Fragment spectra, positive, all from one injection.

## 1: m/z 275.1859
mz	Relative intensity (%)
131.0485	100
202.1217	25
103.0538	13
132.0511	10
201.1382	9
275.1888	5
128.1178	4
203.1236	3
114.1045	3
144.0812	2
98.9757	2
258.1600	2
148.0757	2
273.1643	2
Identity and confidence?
Ion C15H23N4O+, likely [M+H]+ of C15H22N4O; structure open. Retention time: 3.8 min.
Fragment ions: 275.1888: C15H23N4O+ precursor; 202.1217: C13H16NO+ (loss of C2H7N3); 201.1382: C13H17N2+ (loss of C2H6N2O); 131.0485: C9H7O+ (loss of C6H16N4); 128.1178: C6H14N3+ (loss of C9H9NO); 103.0538: C8H7+ (loss of C7H16N4O)
Ranked candidates for C15H22N4O [M+H]+: CNC(=N)NCCCCNC(=O)C=Cc1ccccc1 (in silico) 0.22; something else 0.78

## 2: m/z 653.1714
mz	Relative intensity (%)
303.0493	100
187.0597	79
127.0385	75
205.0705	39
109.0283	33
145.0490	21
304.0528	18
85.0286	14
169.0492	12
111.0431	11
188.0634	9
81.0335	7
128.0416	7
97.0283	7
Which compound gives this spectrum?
Composition C29H33O17+; not identified further. Class: Flavonoids. Retention time: 4.3 min.
Fragment ions: 303.0493: C15H11O7+; 205.0705: C8H13O6+; 187.0597: C8H11O5+; 169.0492: C8H9O4+; 145.0490: C6H9O4+; 127.0385: C6H7O3+; 111.0431: C6H7O2+; 109.0283: C6H5O2+; 97.0283: C5H5O2+; 85.0286: C4H5O2+; 81.0335: C5H5O+

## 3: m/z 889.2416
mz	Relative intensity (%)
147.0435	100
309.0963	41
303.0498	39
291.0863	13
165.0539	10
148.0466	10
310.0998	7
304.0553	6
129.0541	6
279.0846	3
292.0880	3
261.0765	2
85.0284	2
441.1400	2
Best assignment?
[M+H]+, C41H44O22, CC1OC(OCC2OC(Oc3c(-c4ccc(O)c(O)c4)oc4cc(O)cc(O)c4c3=O)C(OC(=O)C=Cc3ccc(O)cc3)C(OC3OCC(O)C(O)C3O)C2O)C(O)C(O)C1O, camelliquercetiside C [level 2] Stereochemistry is not determined. Retention time: 4.5 min.
Fragment ions: 441.1400: C20H25O11+; 309.0963: C15H17O7+; 303.0498: C15H11O7+; 291.0863: C15H15O6+; 279.0846: C14H15O6+; 261.0765: C14H13O5+; 165.0539: C9H9O3+; 147.0435: C9H7O2+; 129.0541: C6H9O3+

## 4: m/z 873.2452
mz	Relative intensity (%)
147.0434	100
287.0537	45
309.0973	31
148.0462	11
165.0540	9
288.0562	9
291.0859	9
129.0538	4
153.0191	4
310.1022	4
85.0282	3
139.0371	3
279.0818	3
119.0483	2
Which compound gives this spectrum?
Formula C41H44O21, ion [M+H]+. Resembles camellikaempferoside A (OC1C(C)OC(OCC2OC(Oc3c(-c4ccc(O)cc4)oc4cc(O)cc(O)c4c3=O)C(OC(=O)C=Cc3ccc(O)cc3)C(OC3OCC(O)C(O)C3O)C2O)C(O)C1O) but not peak for peak; possibly an isomer. Retention time: 4.6 min.
Fragment ions: 309.0973: C15H17O7+; 291.0859: C15H15O6+; 287.0537: C15H11O6+; 165.0540: C9H9O3+; 147.0434: C9H7O2+; 129.0538: C6H9O3+; 119.0483: C8H7O+

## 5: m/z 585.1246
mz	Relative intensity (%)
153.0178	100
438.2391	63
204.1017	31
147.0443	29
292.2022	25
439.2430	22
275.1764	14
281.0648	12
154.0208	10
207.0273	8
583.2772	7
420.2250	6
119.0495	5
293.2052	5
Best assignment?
Unknown. Retention time: 4.7 min.

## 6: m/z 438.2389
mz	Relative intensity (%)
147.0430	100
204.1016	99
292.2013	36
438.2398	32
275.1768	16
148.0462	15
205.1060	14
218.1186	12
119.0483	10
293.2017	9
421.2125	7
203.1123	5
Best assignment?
[M+H]+ of C25H31N3O4. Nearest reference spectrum Dicoumaroyl Spermidine, O=C(C=Cc1ccc(O)cc1)NCCCCNCCCNC(=O)C=Cc1ccc(O)cc1; the fit is partial, so an isomer is as likely. Retention time: 4.9 min.
Fragment ions: 438.2398: C25H32N3O4+ precursor; 421.2125: C25H29N2O4+ (loss of NH3); 292.2013: C16H26N3O2+ (loss of C9H6O2); 275.1768: C21H23+ (loss of C4H9N3O4); 204.1016: C12H14NO2+; 147.0430: C9H7O2+; 119.0483: C8H7O+

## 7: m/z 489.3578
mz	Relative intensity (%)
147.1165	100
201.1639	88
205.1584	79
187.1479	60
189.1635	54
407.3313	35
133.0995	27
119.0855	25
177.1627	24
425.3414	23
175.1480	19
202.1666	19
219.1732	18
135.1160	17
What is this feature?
Level 2: euscaphic acid | C30H48O5 | [M+H]+ | CC1CCC2(C(=O)O)CCC3(C)C(=CCC4C5(C)CC(O)C(O)C(C)(C)C5CCC43C)C2C1(C)O Alternative with the same formula: arjunic acid (CC1(C)CCC2(C(=O)O)CCC3(C)C(=CCC4C5(C)CC(O)C(O)C(C)(C)C5CCC43C)C2C1O). Compound class: Lipids and lipid-like molecules / Prenol lipids. Retention time: 5.1 min.
Fragment ions: 425.3414: C29H45O2+ (loss of CH2O2 + H2O); 407.3313: C29H43O+ (loss of CH6O4); 219.1732: C15H23O+; 205.1584: C14H21O+; 201.1639: C15H21+; 189.1635: C14H21+; 187.1479: C14H19+; 177.1627: C13H21+; 175.1480: C13H19+; 147.1165: C11H15+; 135.1160: C10H15+; 133.0995: C10H13+; 119.0855: C9H11+

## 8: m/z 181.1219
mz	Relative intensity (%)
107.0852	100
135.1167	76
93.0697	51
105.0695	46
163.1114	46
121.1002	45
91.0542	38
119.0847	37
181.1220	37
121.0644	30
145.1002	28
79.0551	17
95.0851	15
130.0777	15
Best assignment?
C11H16O2, [M+H]+: Dihydroactinidiolide or an isomer (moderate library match). C1CC(C)(C)C2=CC(=O)OC2(C)C1. Retention time: 5.1 min.
Fragment ions: 181.1220: C11H17O2+ precursor; 163.1114: C11H15O+ (loss of H2O); 145.1002: C11H13+ (loss of 2 H2O); 135.1167: C10H15+ (loss of CH2O2); 130.0777: C10H10+•; 121.1002: C9H13+ (loss of C2H4O2); 121.0644: C8H9O+ (loss of C3H8O); 119.0847: C9H11+ (loss of C2H6O2); 107.0852: C8H11+ (loss of C3H6O2); 105.0695: C8H9+ (loss of C3H8O2); 95.0851: C7H11+ (loss of C4H6O2); 93.0697: C7H9+ (loss of C4H8O2); 91.0542: C7H7+ (loss of C4H10O2); 79.0551: C6H7+ (loss of C5H10O2)

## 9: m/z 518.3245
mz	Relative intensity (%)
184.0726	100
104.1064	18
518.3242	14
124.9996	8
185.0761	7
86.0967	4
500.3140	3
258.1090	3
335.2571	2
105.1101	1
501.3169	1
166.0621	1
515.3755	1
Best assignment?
Lipid: LPC 18:3 (C26H48NO7P, [M+H]+). Double-bond position and branching are not determined. Retention time: 6.5 min.
Fragment ions: 518.3242: C26H49NO7P+ precursor; 184.0726: C5H15NO4P+; 124.9996: C2H6O4P+; 104.1064: C5H14NO+

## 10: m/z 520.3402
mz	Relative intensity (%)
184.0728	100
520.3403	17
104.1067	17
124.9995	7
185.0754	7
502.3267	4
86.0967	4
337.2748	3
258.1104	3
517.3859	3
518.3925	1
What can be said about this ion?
lysophosphatidylcholine; LPC 18:2; C26H50NO7P; [M+H]+. Retention time: 6.8 min.
Fragment ions: 520.3403: C26H51NO7P+ precursor; 502.3267: C26H49NO6P+ (loss of H2O); 184.0728: C5H15NO4P+; 124.9995: C2H6O4P+; 104.1067: C5H14NO+

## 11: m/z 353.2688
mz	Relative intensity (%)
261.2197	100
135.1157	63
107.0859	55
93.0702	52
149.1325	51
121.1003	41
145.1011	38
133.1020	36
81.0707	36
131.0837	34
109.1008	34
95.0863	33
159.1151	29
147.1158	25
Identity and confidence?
Composition C21H37O4+; not identified further. Retention time: 6.9 min.
Fragment ions: 261.2197: C18H29O+ (loss of C3H8O3); 159.1151: C12H15+ (loss of C9H22O4); 149.1325: C11H17+; 147.1158: C11H15+; 145.1011: C11H13+; 135.1157: C10H15+; 121.1003: C9H13+; 109.1008: C8H13+; 107.0859: C8H11+; 95.0863: C7H11+; 93.0702: C7H9+; 81.0707: C6H9+

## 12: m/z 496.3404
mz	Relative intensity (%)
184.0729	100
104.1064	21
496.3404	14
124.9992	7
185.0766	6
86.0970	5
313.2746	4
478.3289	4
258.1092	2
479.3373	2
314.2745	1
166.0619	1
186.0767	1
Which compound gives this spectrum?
Lipid: LPC 16:0 (C24H50NO7P, [M+H]+). Retention time: 7.0 min.
Fragment ions: 496.3404: C24H51NO7P+ precursor; 184.0729: C5H15NO4P+; 124.9992: C2H6O4P+; 104.1064: C5H14NO+; 86.0970: C5H12N+

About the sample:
Source given for the study: food metagenome
Instrument: maXis
Method: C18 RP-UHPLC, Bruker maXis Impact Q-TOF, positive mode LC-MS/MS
Material: food and beverage
Extract: ethanol
Project: Global Foodomics dataset 3500
